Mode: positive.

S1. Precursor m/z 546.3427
'81.0700' '103' "C6H9+"
'93.0699' '93' "C7H9+"
'95.0491' '90' "C6H7O+"
'95.0855' '112' "C7H11+"
'97.0648' '276' "C6H9O+"
'105.0699' '71' "C8H9+"
'107.0855' '129' "C8H11+"
'109.0648' '83' "C7H9O+"
'109.1013' '102' "C8H13+"
'119.0855' '90' "C9H11+"
'121.1013' '89'
'123.0804' '68'
'125.0962' '65' "C8H13O+"
'133.1010' '90'
'135.0805' '69' "C9H11O+"
'136.0757' '107' "C8H10NO+"
'145.1012' '80'
'149.0962' '86' "C10H13O+"
'159.1168' '66' "C12H15+"
'168.1019' '334' "C9H14NO2+"
'528.3311' '322' "C31H46NO6+ loss of H2O"
'546.3443' '1000' "precursor"
Interpretation: Composition C31H48NO7+; not identified further. Estimated probability 0.99. tR 10.0 min.

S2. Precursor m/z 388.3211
'79.0544' '75' "C6H7+"
'81.0700' '403' "C6H9+"
'91.0542' '83' "C7H7+"
'93.0699' '192' "C7H9+"
'95.0855' '508' "C7H11+"
'101.0597' '331' "C5H9O2+"
'105.0698' '263' "C8H9+"
'107.0855' '315' "C8H11+"
'109.1012' '427' "C8H13+"
'118.0862' '364' "C5H12NO2+"
'119.0854' '292' "C9H11+"
'121.1011' '220'
'123.1167' '197' "C9H15+"
'133.1010' '455'
'135.1166' '97' "C10H15+"
'145.1009' '77'
'147.1167' '301' "C11H15+"
'161.1324' '118' "C12H17+"
'186.1488' '441' "C10H20NO2+"
'203.1792' '116' "C15H23+ loss of C10H19NO2"
'287.1642' '125'
'388.3211' '1000' "precursor"
Interpretation: Composition C25H42NO2+; not identified further. Estimated probability 1.00. tR 9.9 min.

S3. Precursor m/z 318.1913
'83.0492' '1000' "C5H7O+"
'101.0597' '509' "C5H9O2+"
'183.1015' '214' "C10H15O3+ loss of C5H13NO3"
'201.1119' '93' "C10H17O4+ loss of C5H11NO2"
'282.2791' '23'
'300.2895' '25'
'301.1642' '48' "C15H25O6+ loss of NH3"
Interpretation: Composition C15H28NO6+; not identified further. Estimated probability 1.00. tR 9.7 min.

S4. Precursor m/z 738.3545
'81.0702' '44' "C6H9+"
'83.0493' '321' "C5H7O+"
'87.0441' '177' "C4H7O2+"
'93.0699' '51' "C7H9+"
'95.0490' '54' "C6H7O+"
'101.0597' '111' "C5H9O2+"
'107.0855' '48' "C8H11+"
'109.0650' '48' "C7H9O+"
'109.1012' '52' "C8H13+"
'119.0854' '46' "C9H11+"
'121.1012' '51'
'133.1012' '43'
'149.0961' '45' "C10H13O+"
'155.0703' '1000' "C8H11O3+"
'169.0861' '178' "C9H13O3+"
'173.0811' '145' "C8H13O4+"
'184.0737' '56'
'191.0913' '49' "C8H15O5+"
'241.1068' '145' "C12H17O5+"
'259.1176' '188' "C12H19O6+"
'277.1284' '42' "C12H21O7+"
'345.1537' '100' "C16H25O8+"
Interpretation: Likely formula C33H52O17 ([M+NH4]+, ion C33H56NO17+). Likely class: Carboxylic acids and derivatives. Estimated probability 0.96. tR 9.6 min.

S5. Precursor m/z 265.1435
'81.0700' '190' "C6H9+ loss of C9H12O4"
'93.0698' '158' "C7H9+ loss of C8H12O4"
'95.0491' '143' "C6H7O+ loss of C9H14O3"
'95.0855' '194' "C7H11+ loss of C8H10O4"
'107.0855' '190' "C8H11+ loss of C7H10O4"
'109.0647' '125' "C7H9O+ loss of C8H12O3"
'109.1011' '224' "C8H13+ loss of C7H8O4"
'119.0854' '144' "C9H11+ loss of C6H10O4"
'121.1011' '181'
'133.1011' '168'
'135.1167' '130' "C10H15+ loss of C5H6O4"
'145.1011' '159'
'149.0961' '158' "C10H13O+ loss of C5H8O3"
'159.1168' '149' "C12H15+ loss of C3H6O4"
'163.1117' '145' "C11H15O+ loss of C4H6O3"
'177.1272' '151' "C12H17O+ loss of C3H4O3"
'191.1065' '1000' "C12H15O2+ loss of C3H6O2"
'205.1222' '164'
'233.1171' '142'
'233.1535' '224'
'247.1692' '207'
'265.1439' '143' "precursor"
Interpretation: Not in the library, but it fragments like 3a-hydroxy-3,5a,9-trimethyl-2H,3H,3aH,4H,5H,5aH,6H,7H,8H,9bH-naphtho[1,2-b]furan-2-one (CC1=C2C3OC(=O)C(C)C3(O)CCC2(C)CCC1) offset by +13.9793 = +O -H2. So [M+H]+ of C15H20O4. The scaffold is a hypothesis. tR 9.7 min.

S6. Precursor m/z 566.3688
'81.0700' '75' "C6H9+"
'93.0698' '74' "C7H9+"
'95.0491' '101' "C6H7O+"
'95.0854' '136' "C7H11+"
'107.0854' '70' "C8H11+"
'113.0960' '117' "C7H13O+"
'121.1010' '68'
'123.0803' '72'
'126.0912' '209' "C7H12NO+"
'133.1010' '59'
'152.0704' '71' "C8H10NO2+"
'156.1019' '96' "C8H14NO2+"
'166.1225' '112' "C10H16NO+"
'196.1331' '84' "C11H18NO2+"
'262.1799' '84' "C16H24NO2+"
'280.1906' '208' "C16H26NO3+"
'468.3468' '112' "C30H46NO3+ loss of CH6O5"
'486.3573' '201' "C30H48NO4+ loss of CH4O4"
'504.3679' '189' "C30H50NO5+ loss of CH2O3"
'530.3469' '118' "C31H48NO6+ loss of 2 H2O"
'548.3577' '875' "C31H50NO7+ loss of H2O"
'566.3684' '1000' "precursor"
Interpretation: Tentative composition C31H52NO8+. Estimated probability 0.82. tR 9.9 min.

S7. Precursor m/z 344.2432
'81.0700' '76' "C6H9+"
'83.0856' '29' "C6H11+"
'86.0965' '1000' "C5H12N+"
'93.0699' '46' "C7H9+"
'95.0855' '80' "C7H11+"
'107.0854' '41' "C8H11+"
'109.1011' '28' "C8H13+"
'121.1011' '21'
'130.0861' '34' "C6H12NO2+"
'132.1018' '255' "C6H14NO2+"
'149.1324' '157'
'167.1429' '63'
'177.1272' '32' "C12H17O+ loss of C6H17NO4"
'185.1534' '26'
'194.1538' '56'
'212.1644' '28'
'262.2164' '26'
'280.2269' '57' "C17H30NO2+ loss of CH2O2 + H2O"
'298.2375' '597' "C17H32NO3+ loss of CH2O2"
'326.2325' '40' "C18H32NO4+ loss of H2O"
'344.2431' '48' "precursor"
Interpretation: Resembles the [M+H]+ spectrum of 3-hydroxydecanoyl leucine (CCCCCCCC(O)CC(=O)NC(CC(C)C)C(=O)O, m/z 302.2326); the precursor differs by +C2H2O. Formula C18H33NO5, [M+H]+. The formula is firmer than the structure. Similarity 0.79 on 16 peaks. tR 9.8 min.

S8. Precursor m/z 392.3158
'79.0544' '90' "C6H7+"
'81.0700' '785' "C6H9+"
'83.0857' '64' "C6H11+"
'87.0441' '99' "C4H7O2+"
'93.0699' '234' "C7H9+"
'95.0855' '919' "C7H11+"
'97.1012' '78' "C7H13+"
'102.0549' '292' "C4H8NO2+"
'105.0699' '69' "C8H9+"
'107.0855' '350' "C8H11+"
'109.1012' '763' "C8H13+"
'111.1168' '86' "C8H15+"
'119.0855' '66' "C9H11+"
'120.0655' '932' "C4H10NO3+"
'121.1011' '332'
'123.1167' '305' "C9H15+"
'135.1167' '476' "C10H15+"
'149.1324' '569' "C11H17+"
'163.1481' '72' "C12H19+"
'188.1280' '1000' "C9H18NO3+"
'205.1950' '222' "C15H25+ loss of C9H17NO3"
'392.3214' '275'
Interpretation: Likely formula C24H41NO3 ([M+H]+, ion C24H42NO3+). Estimated probability 0.79. tR 9.7 min.

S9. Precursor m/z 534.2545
'81.0700' '252' "C6H9+"
'83.0492' '155' "C5H7O+"
'93.0699' '260' "C7H9+"
'95.0491' '239' "C6H7O+"
'95.0855' '243' "C7H11+"
'99.0440' '168' "C5H7O2+"
'105.0699' '203' "C8H9+"
'107.0855' '235' "C8H11+"
'109.0647' '225' "C7H9O+"
'109.1012' '229' "C8H13+"
'119.0856' '236' "C9H11+"
'121.1011' '210'
'123.0804' '179'
'131.0855' '148' "C10H11+"
'133.1011' '207'
'135.0803' '170' "C9H11O+"
'145.1011' '200'
'147.1168' '193' "C11H15+"
'149.0962' '160' "C10H13O+"
'155.0702' '1000' "C8H11O3+"
'159.1166' '161' "C12H15+"
'161.0960' '152' "C11H13O+"
Interpretation: Likely formula C24H36O12 ([M+NH4]+, ion C24H40NO12+). Estimated probability 0.96. tR 9.8 min.
Candidates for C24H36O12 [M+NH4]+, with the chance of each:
  CC1CC(=O)OC(C)CC(=O)OC(C)CC(=O)OC(C)CC(=O)OC(C)CC(=O)OC(C)CC(=O)O1, p=37%
  something else, p=63%

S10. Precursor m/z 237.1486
'81.0700' '343' "C6H9+ loss of C8H12O3"
'93.0699' '302' "C7H9+ loss of C7H12O3"
'95.0855' '465' "C7H11+ loss of C7H10O3"
'105.0698' '214' "C8H9+ loss of C6H12O3"
'107.0855' '352' "C8H11+ loss of C6H10O3"
'109.1012' '343' "C8H13+ loss of C6H8O3"
'119.0854' '190' "C9H11+ loss of C5H10O3"
'121.1011' '402'
'123.0803' '364'
'133.1012' '207'
'135.0803' '190' "C9H11O+ loss of C5H10O2"
'135.1167' '215' "C10H15+ loss of C4H6O3"
'145.1010' '287'
'153.0910' '255'
'159.1169' '265' "C12H15+ loss of C2H6O3"
'161.1326' '254' "C12H17+ loss of C2H4O3"
'177.1275' '239' "C12H17O+ loss of C2H4O2"
'177.1636' '311'
'201.1634' '247'
'219.1383' '324' "C14H19O2+ loss of H2O"
'219.1741' '288'
'237.1480' '1000' "precursor"
Interpretation: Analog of 6-Oxocativic acid (CC1=CC(=O)C2C(C)(C)CCCC2(C)C1CCC(C)CC(=O)O); mass difference -84.0939, -C6H12. So [M+H]+ of C14H20O3. The scaffold is a hypothesis. tR 10.0 min.

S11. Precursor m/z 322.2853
'81.0700' '31'
'95.0491' '97' "C6H7O+"
'95.0854' '23'
'99.0804' '210' "C6H11O+"
'137.1324' '45' "C10H17+ loss of C9H19N3O"
'149.1324' '24'
'163.1480' '27'
'165.1273' '61' "C11H17O+ loss of C8H19N3"
'167.1429' '24'
'193.1583' '22'
'245.2262' '59' "C18H29+ loss of CH7N3O"
'263.2367' '1000' "C18H31O+ loss of CH5N3"
'322.2848' '340' "precursor"
Interpretation: Composition C19H36N3O+; not identified further. Estimated probability 0.95. tR 9.8 min.

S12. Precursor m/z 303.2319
'81.0700' '150' "C6H9+"
'83.0856' '89' "C6H11+"
'93.0698' '82' "C7H9+"
'95.0854' '122' "C7H11+"
'107.0854' '101' "C8H11+ loss of C12H20O2"
'109.0647' '98' "C7H9O+ loss of C13H22O"
'109.1011' '90' "C8H13+ loss of C12H18O2"
'119.0854' '81' "C9H11+ loss of C11H20O2"
'121.1010' '95'
'123.1166' '75' "C9H15+ loss of C11H16O2"
'133.1010' '77'
'135.0802' '143' "C9H11O+ loss of C11H20O"
'145.1010' '63'
'149.0596' '1000' "C9H9O2+ loss of C11H22"
'159.1168' '69' "C12H15+ loss of C8H16O2"
'161.0960' '452' "C11H13O+ loss of C9H18O"
'175.1116' '209' "C12H15O+ loss of C8H16O"
'189.1272' '172' "C13H17O+ loss of C7H14O"
'261.1483' '67'
'285.1847' '67'
'285.2208' '65' "C20H29O+ loss of H2O"
'303.2316' '324' "precursor"
Interpretation: Composition C20H31O2+; not identified further. Estimated probability 1.00. tR 9.9 min.

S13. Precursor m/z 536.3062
'83.0492' '1000' "C5H7O+"
'101.0597' '575' "C5H9O2+"
'119.0702' '29'
'183.1014' '245' "C10H15O3+"
'201.1119' '132' "C10H17O4+"
'219.1226' '35'
'283.1537' '24'
'301.1644' '51' "C15H25O6+"
'319.1749' '23'
Interpretation: Likely formula C25H42O11 ([M+NH4]+, ion C25H46NO11+). Estimated probability 0.94. tR 9.7 min.

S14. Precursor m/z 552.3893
'81.0700' '18' "C6H9+"
'84.0808' '22' "C5H10N+"
'93.0699' '17' "C7H9+"
'95.0491' '24' "C6H7O+"
'95.0855' '32' "C7H11+"
'107.0854' '18' "C8H11+"
'112.0756' '38' "C6H10NO+"
'122.0963' '18' "C8H12N+"
'123.0803' '19'
'156.1019' '38' "C8H14NO2+"
'184.0731' '19'
'208.1693' '21' "C13H22NO+"
'218.1540' '18' "C14H20NO+"
'236.1648' '106' "C14H22NO2+"
'310.2011' '32' "C17H28NO4+"
'424.3199' '21' "C28H42NO2+ loss of C3H12O5"
'442.3314' '56' "C28H44NO3+ loss of C3H10O4"
'460.3419' '38' "C28H46NO4+ loss of C3H8O3"
'498.3578' '35' "C31H48NO4+ loss of 3 H2O"
'516.3677' '102' "C31H50NO5+ loss of 2 H2O"
'534.3784' '316' "C31H52NO6+ loss of H2O"
'552.3892' '1000' "precursor"
Interpretation: Composition C31H54NO7+; not identified further. Estimated probability 0.99. tR 9.8 min.

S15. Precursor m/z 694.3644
'81.0701' '22'
'83.0493' '1000' "C5H7O+"
'87.0441' '76' "C4H7O2+"
'95.0855' '25'
'101.0597' '305' "C5H9O2+"
'107.0854' '20'
'109.0283' '35'
'127.0390' '25'
'155.0702' '102' "C8H11O3+"
'169.0859' '318' "C9H13O3+"
'173.0807' '35'
'183.1015' '100' "C10H15O3+"
'184.0732' '51'
'187.0963' '88' "C9H15O4+"
'201.1113' '23'
'205.1067' '21'
'236.2372' '21'
'255.1211' '24'
'269.1380' '37'
'273.1330' '48' "C13H21O6+"
'287.1485' '42' "C14H23O6+"
'373.1855' '29'
Interpretation: Likely formula C32H52O15 ([M+NH4]+, ion C32H56NO15+). Likely class: Carboxylic acids and derivatives. Estimated probability 0.97. tR 9.9 min.

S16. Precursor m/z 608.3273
'83.0492' '1000' "C5H7O+"
'87.0441' '53' "C4H7O2+"
'101.0597' '423' "C5H9O2+"
'155.0702' '28'
'169.0858' '232' "C9H13O3+"
'183.1014' '154' "C10H15O3+"
'187.0963' '95' "C9H15O4+"
'201.1118' '53' "C10H17O4+"
'205.1069' '21'
'269.1380' '31'
'287.1487' '54' "C14H23O6+"
Interpretation: Likely formula C28H46O13 ([M+NH4]+, ion C28H50NO13+). Likely class: Carboxylic acids and derivatives. Estimated probability 0.99. tR 9.7 min.

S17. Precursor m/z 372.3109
'81.0700' '150' "C6H9+"
'85.0285' '1000' "C4H5O2+"
'85.0649' '88' "C5H9O+"
'91.0540' '71' "C7H7+"
'93.0699' '134' "C7H9+"
'95.0854' '156' "C7H11+"
'105.0699' '70' "C8H9+"
'107.0855' '129' "C8H11+"
'109.0649' '68' "C7H9O+"
'109.1012' '197' "C8H13+"
'111.0805' '77' "C7H11O+"
'119.0854' '81' "C9H11+"
'121.1010' '133'
'123.1167' '98' "C9H15+"
'125.0961' '79' "C8H13O+"
'133.1010' '75'
'135.0804' '71' "C9H11O+"
'147.1168' '68' "C11H15+"
'149.0960' '71' "C10H13O+"
'291.1950' '76'
'313.2369' '156' "C18H33O4+ loss of C3H9N"
'372.3102' '712' "precursor"
Interpretation: Tentative composition C21H42NO4+. Estimated probability 0.85. tR 9.7 min.

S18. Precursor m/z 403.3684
'79.0544' '37' "C6H7+"
'81.0700' '170' "C6H9+"
'93.0699' '82' "C7H9+"
'95.0491' '28'
'95.0855' '171' "C7H11+"
'105.0699' '33'
'107.0855' '103' "C8H11+"
'109.0647' '35'
'109.1011' '134' "C8H13+"
'114.0913' '746' "C6H12NO+"
'119.0855' '35'
'121.1011' '89'
'123.1167' '72' "C9H15+"
'131.1178' '880' "C6H15N2O+"
'133.1010' '38'
'135.1166' '88' "C10H15+"
'143.1177' '41' "C7H15N2O+"
'145.1010' '35'
'149.1324' '89' "C11H17+"
'197.1651' '29'
'199.1803' '515' "C11H23N2O+"
'403.3685' '1000' "precursor"
Interpretation: Likely formula C26H46N2O ([M+H]+, ion C26H47N2O+). Estimated probability 0.98. tR 9.6 min.
Candidates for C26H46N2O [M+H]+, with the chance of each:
  CC(=O)NCCCCN(CC=C(C)C)CC=C(C)CCC=C(C)CCC=C(C)C (in silico), p=16%
  something else, p=84%

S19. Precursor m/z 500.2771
'79.0544' '257' "C6H7+"
'81.0700' '253' "C6H9+"
'91.0542' '307' "C7H7+"
'93.0699' '299' "C7H9+"
'95.0855' '278' "C7H11+"
'97.0647' '84' "C6H9O+"
'105.0699' '199' "C8H9+"
'107.0855' '194' "C8H11+"
'109.1012' '114' "C8H13+"
'117.0698' '162' "C9H9+"
'119.0855' '241' "C9H11+"
'121.1011' '151'
'129.0546' '140' "C6H9O3+"
'129.0695' '84' "C10H9+"
'131.0855' '240' "C10H11+"
'133.1012' '147'
'145.1012' '157'
'147.1167' '95' "C11H15+"
'159.1168' '118' "C12H15+"
'173.1324' '82' "C13H17+"
'201.1637' '115' "C15H21+"
'359.2581' '1000' "C23H35O3+ loss of C2H8NO4P"
Interpretation: LPE 20:5, C25H42NO7P, [M+H]+; lysophosphatidylethanolamine by its class-specific fragments. tR 9.7 min.

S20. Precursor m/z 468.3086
'81.0700' '293' "C6H9+"
'85.0649' '208' "C5H9O+"
'93.0699' '256' "C7H9+"
'95.0492' '241' "C6H7O+"
'95.0855' '357' "C7H11+"
'99.0441' '182' "C5H7O2+"
'101.0597' '430' "C5H9O2+"
'104.1070' '774' "C5H14NO+"
'105.0699' '182' "C8H9+"
'107.0855' '320' "C8H11+"
'109.0648' '215' "C7H9O+"
'109.1012' '332' "C8H13+"
'119.0855' '251' "C9H11+"
'121.1011' '263'
'123.0803' '184'
'125.0960' '180' "C8H13O+"
'133.1012' '250'
'145.1012' '233'
'147.1165' '190' "C11H15+"
'149.0960' '187' "C10H13O+"
'159.1166' '184' "C12H15+"
'184.0732' '1000' "C5H15NO4P+"
Interpretation: Lipid: LPC 14:0 (C22H46NO7P, [M+H]+). tR 9.7 min.

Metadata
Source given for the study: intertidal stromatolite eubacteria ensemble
Instrument: Q Exactive
Site: S7
Method: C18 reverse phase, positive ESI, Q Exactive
Setting: stromatolite barrage pool
Material: pool water (dissolved organic matter)
Title: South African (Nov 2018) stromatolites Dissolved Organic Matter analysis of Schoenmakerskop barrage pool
